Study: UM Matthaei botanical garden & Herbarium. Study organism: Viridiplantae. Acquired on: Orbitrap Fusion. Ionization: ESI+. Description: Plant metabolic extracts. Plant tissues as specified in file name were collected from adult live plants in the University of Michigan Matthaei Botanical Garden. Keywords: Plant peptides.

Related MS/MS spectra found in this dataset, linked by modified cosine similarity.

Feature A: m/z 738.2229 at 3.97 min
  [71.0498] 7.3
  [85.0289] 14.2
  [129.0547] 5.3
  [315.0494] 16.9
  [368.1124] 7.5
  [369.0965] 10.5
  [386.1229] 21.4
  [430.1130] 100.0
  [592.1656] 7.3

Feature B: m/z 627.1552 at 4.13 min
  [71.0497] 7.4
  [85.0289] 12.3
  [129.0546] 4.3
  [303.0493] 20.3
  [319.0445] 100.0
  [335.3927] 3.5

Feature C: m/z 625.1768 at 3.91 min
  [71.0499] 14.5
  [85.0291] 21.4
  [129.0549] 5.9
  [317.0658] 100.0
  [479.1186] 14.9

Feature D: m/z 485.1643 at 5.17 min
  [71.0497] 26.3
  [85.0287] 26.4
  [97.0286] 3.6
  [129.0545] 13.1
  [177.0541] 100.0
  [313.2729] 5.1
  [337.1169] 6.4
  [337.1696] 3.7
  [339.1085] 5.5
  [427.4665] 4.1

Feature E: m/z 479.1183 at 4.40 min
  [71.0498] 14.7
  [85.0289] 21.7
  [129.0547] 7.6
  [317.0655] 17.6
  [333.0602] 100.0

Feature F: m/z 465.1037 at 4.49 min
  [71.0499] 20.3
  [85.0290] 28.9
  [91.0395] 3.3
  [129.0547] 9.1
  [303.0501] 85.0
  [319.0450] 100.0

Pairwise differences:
F to E: +14.0145, +CH2
F to B: +162.0515, +C6H10O5
C to B: +1.9784, +O -CH2
D to B: +141.9909, +C5H2O5
C to A: +113.0461, +C5H7NO2

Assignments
F: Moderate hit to Myricitrin, CC1OC(Oc2c(-c3cc(O)c(O)c(O)c3)oc3cc(O)cc(O)c3c2=O)C(O)C(O)C1O; C21H20O12 as [M+H]+. The formula is firmer than the structure.
E: The ion is C22H23O12+. Possibly formed in the source.
B: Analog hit: kaempferol-3-O-rutinoside | CC1OC(OCC2OC(Oc3c(-c4ccc(O)cc4)oc4cc(O)cc(O)c4c3=O)C(O)C(O)C2O)C(O)C(O)C1O | [M+H]+ | delta +31.9898 | +O2. (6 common, 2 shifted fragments) So [M+H]+ of C27H30O17. Likely change: two more oxygens. The scaffold is a hypothesis.
C: The ion is C28H33O16+.
D: The ion is C22H29O12+.
A: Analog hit: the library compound | COc1ccc(-c2oc3cc(OC4OC(C)C(O)C(O)C4O)cc(O)c3c(=O)c2OC2OC(CO)C(O)C(O)C2O)cc1 | [M+H]+ | delta +129.0426 | +C5H7NO3. 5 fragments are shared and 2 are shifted. So [M+H]+ of C33H39NO18. The formula is firmer than the structure.
